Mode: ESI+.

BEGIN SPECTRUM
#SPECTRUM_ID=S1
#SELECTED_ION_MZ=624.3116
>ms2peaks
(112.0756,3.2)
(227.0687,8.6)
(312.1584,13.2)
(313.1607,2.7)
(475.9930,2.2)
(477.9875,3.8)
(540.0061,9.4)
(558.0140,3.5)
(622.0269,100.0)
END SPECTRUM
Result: Unassigned. tR 6.6 min.

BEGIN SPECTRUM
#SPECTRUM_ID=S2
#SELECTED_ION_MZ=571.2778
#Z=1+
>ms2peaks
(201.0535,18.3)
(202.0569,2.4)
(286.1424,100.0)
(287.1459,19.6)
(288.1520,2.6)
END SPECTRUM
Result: The ion is C34H39N2O6+. tR 6.0 min.
Annotated peaks: 201.0535 C12H9O3+; 286.1424 C17H20NO3+

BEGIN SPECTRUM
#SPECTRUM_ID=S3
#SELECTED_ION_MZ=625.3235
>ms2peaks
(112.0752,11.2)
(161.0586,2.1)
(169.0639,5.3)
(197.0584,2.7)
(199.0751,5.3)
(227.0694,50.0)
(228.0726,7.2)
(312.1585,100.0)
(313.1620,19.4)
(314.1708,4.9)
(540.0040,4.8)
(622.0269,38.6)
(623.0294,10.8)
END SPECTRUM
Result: No annotation. tR 6.5 min.

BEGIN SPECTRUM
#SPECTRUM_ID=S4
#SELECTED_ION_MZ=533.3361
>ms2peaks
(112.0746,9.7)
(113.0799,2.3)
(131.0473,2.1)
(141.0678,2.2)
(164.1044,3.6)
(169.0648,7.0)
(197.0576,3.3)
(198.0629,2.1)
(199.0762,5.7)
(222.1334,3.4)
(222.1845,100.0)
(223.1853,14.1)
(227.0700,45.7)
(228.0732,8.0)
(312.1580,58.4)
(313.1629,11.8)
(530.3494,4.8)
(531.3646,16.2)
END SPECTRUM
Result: No annotation. tR 6.6 min.

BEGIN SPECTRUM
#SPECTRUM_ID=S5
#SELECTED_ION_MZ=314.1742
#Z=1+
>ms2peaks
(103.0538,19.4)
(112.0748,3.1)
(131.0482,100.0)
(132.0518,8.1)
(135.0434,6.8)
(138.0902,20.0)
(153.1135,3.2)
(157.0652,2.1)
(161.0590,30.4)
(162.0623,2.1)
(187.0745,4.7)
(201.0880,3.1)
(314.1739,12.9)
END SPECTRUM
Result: The ion is C19H24NO3+. tR 6.5 min.
Annotated peaks: 103.0538 C8H7+; 131.0482 C9H7O+; 135.0434 C8H7O2+; 138.0902 C8H12NO+; 161.0590 C10H9O2+; 187.0745 C12H11O2+; 314.1739 precursor

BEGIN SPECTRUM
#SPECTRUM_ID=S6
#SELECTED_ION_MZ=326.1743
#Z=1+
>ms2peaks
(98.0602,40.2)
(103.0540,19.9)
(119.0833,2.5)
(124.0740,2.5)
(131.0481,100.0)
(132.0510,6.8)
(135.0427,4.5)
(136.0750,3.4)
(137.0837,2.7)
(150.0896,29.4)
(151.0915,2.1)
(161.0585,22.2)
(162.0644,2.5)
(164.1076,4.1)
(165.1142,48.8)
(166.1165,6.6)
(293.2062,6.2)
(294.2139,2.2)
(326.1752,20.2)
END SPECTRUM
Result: The ion is C20H24NO3+. tR 6.6 min.
Annotated peaks: 98.0602 C5H8NO+; 103.0540 C8H7+; 131.0481 C9H7O+; 135.0427 C8H7O2+; 150.0896 C9H12NO+; 161.0585 C10H9O2+; 164.1076 C10H14NO+; 326.1752 precursor

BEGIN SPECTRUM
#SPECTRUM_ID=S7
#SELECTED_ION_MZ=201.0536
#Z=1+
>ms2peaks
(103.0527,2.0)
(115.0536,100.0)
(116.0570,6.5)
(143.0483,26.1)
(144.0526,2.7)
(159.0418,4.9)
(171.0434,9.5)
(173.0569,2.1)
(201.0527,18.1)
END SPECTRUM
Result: The ion is C12H9O3+. Likely class: Benzodioxoles. tR 6.1 min.
Annotated peaks: 115.0536 C9H7+; 143.0483 C10H7O+; 171.0434 C11H7O2+; 201.0527 precursor

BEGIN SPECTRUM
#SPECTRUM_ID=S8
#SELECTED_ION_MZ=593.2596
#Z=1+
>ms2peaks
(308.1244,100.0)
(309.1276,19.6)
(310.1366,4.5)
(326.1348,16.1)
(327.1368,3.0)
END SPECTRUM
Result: The ion is C34H38N2NaO6+. tR 6.0 min.

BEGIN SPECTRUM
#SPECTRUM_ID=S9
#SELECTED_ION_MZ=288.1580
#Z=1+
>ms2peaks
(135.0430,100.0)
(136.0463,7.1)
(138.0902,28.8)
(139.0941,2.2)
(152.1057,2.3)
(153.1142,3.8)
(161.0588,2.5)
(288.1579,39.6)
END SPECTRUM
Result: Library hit: Piperanine; C17H21NO3; [M+H]+; c12ccc(CCC=CC(=O)N3CCCCC3)cc1OCO2. tR 5.9 min.
Annotated peaks: 135.0430 C8H7O2+ methylenedioxybenzyl or methoxybenzoyl; 138.0902 C8H12NO+ (piece *C=CC(=O)N1CCCCC1); 152.1057 C9H14NO+ (piece *CC=CC(=O)N1CCCCC1); 161.0588 C10H9O2+; 288.1579 precursor

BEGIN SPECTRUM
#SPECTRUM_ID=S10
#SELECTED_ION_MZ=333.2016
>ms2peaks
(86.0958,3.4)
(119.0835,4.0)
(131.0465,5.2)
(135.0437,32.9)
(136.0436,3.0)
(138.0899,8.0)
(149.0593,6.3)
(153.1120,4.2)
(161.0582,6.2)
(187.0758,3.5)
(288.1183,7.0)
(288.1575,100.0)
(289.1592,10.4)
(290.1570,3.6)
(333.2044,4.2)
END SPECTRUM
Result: No annotation. tR 5.9 min.

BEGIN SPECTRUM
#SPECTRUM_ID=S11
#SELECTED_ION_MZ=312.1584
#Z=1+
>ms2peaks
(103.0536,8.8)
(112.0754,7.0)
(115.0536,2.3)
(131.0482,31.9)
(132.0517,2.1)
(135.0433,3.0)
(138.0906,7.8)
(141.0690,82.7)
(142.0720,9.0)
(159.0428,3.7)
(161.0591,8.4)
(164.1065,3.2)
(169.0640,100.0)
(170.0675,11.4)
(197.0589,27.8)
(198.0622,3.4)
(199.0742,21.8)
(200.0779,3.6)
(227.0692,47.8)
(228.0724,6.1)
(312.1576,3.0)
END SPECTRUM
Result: The ion is C19H22NO3+. Likely class: Benzodioxoles. tR 6.5 min.
Annotated peaks: 103.0536 C8H7+; 112.0754 C6H10NO+; 131.0482 C9H7O+; 138.0906 C8H12NO+; 141.0690 C11H9+; 161.0591 C10H9O2+; 169.0640 C12H9O+; 197.0589 C13H9O2+; 199.0742 C13H11O2+; 227.0692 C14H11O3+; 312.1576 precursor

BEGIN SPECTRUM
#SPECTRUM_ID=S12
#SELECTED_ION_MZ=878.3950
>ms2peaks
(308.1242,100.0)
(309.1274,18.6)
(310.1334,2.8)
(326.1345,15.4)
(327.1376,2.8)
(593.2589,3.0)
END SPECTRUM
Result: Not annotated. tR 6.1 min.

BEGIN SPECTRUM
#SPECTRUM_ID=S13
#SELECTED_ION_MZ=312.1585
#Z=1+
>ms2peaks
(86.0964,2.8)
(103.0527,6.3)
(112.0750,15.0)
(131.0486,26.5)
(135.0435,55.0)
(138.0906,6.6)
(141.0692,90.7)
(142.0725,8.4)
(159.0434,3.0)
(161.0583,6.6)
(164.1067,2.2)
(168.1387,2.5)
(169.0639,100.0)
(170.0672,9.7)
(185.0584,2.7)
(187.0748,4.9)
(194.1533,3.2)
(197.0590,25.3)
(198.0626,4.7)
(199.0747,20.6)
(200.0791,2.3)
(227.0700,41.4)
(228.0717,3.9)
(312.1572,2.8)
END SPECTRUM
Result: The ion is C19H22NO3+. tR 6.7 min.
Annotated peaks: 103.0527 C8H7+; 112.0750 C6H10NO+; 131.0486 C9H7O+; 135.0435 C8H7O2+; 138.0906 C8H12NO+; 141.0692 C11H9+; 161.0583 C10H9O2+; 169.0639 C12H9O+; 187.0748 C12H11O2+; 197.0590 C13H9O2+; 199.0747 C13H11O2+; 227.0700 C14H11O3+; 312.1572 precursor

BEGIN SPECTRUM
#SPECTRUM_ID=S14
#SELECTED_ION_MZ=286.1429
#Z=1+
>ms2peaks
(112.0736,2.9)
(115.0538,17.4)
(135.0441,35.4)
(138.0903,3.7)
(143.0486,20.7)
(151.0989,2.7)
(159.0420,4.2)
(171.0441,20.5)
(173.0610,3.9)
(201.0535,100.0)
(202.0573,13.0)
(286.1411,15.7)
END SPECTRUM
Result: Level 2: Piperine | C17H19NO3 | [M+H]+ | C1CCCCN1C(=O)C=CC=Cc1ccc2c(c1)OCO2. tR 6.6 min.
Annotated peaks: 115.0538 C9H7+; 135.0441 C8H7O2+; 143.0486 C10H7O+; 159.0420 C10H7O2+; 171.0441 C11H7O2+; 201.0535 C12H9O3+ (piece *C(=O)C=CC=Cc1ccc2c(c1)OCO2); 286.1411 precursor

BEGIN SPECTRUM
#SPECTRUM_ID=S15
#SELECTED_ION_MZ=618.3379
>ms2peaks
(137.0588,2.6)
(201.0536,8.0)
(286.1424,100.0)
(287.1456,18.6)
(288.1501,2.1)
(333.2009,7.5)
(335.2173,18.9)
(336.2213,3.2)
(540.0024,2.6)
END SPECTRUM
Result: No annotation. tR 6.1 min.

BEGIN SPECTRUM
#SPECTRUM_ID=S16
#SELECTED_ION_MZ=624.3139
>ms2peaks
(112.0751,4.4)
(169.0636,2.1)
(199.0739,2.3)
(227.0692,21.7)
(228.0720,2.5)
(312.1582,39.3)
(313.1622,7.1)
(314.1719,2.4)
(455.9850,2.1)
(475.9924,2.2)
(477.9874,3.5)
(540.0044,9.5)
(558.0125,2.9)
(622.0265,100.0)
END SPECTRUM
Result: Unknown. tR 6.6 min.

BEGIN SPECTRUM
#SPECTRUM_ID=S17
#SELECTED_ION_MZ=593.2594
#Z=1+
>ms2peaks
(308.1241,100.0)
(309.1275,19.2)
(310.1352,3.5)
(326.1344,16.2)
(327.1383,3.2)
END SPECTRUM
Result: The ion is C34H38N2NaO6+. tR 6.0 min.
Annotated peaks: 308.1241 C17H19NNaO3+; 326.1344 C17H21NNaO4+

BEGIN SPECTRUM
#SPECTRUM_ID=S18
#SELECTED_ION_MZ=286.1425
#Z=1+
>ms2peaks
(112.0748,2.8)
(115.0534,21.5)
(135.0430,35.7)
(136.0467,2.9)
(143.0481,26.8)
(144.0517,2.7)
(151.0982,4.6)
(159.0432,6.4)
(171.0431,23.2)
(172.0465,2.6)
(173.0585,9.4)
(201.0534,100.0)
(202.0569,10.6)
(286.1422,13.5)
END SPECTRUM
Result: C17H19NO3, seen as [M+H]+. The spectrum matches Piperine, O=C(C=CC=Cc1ccc2c(c1)OCO2)N1CCCCC1 (MSI level 2). tR 6.0 min.
Annotated peaks: 112.0748 C6H10NO+ (piece *C(=O)N1CCCCC1); 115.0534 C9H7+; 135.0430 C8H7O2+; 143.0481 C10H7O+; 159.0432 C10H7O2+; 171.0431 C11H7O2+; 173.0585 C11H9O2+ (piece *C=CC=Cc1ccc2c(c1)OCO2); 201.0534 C12H9O3+ (piece *C(=O)C=CC=Cc1ccc2c(c1)OCO2); 286.1422 precursor

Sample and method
Source given for the study: food metagenome
MS platform: maXis
Method: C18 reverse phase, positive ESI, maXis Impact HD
Extract: ethanol-water
Material: food
Project: GFOP - Food - Plate1-26;28
Accession: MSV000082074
